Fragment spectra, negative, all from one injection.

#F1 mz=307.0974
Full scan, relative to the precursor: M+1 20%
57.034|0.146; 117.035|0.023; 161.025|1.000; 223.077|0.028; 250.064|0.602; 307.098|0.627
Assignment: Ion C19H15O4-, likely [M-H]- of C19H16O4; structure open. Likely class: Coumarins and derivatives. (p = 1.00). Observed at 180 s.
Fragment ions: 57.034 = C3H5O-; 161.025 = C9H5O3-; 250.064 = C16H10O3-•; 307.098 = precursor

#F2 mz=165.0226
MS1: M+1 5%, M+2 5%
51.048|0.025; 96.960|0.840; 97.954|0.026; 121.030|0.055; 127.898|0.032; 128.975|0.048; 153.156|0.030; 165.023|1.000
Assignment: Ion formula C5H9O4S-; adduct and structure open. Likely class: Organic sulfuric acids and derivatives. (p = 0.98). Observed at 186 s.
Fragment ions: 96.960 = HO4S-; 165.023 = precursor

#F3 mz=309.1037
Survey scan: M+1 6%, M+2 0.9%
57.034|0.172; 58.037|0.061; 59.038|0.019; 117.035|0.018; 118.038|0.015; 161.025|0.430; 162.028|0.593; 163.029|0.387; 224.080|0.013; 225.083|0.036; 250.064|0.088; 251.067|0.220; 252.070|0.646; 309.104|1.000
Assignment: Not annotated. Observed at 189 s.

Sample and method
Source: Mus musculus
Acquired on: Thermo Exactive Plus Orbitrap
Method: HILIC, negative mode
Material: bone marrow-derived macrophages
Genotype: wild type
Time: 9 h
Treatment: LPS
Sample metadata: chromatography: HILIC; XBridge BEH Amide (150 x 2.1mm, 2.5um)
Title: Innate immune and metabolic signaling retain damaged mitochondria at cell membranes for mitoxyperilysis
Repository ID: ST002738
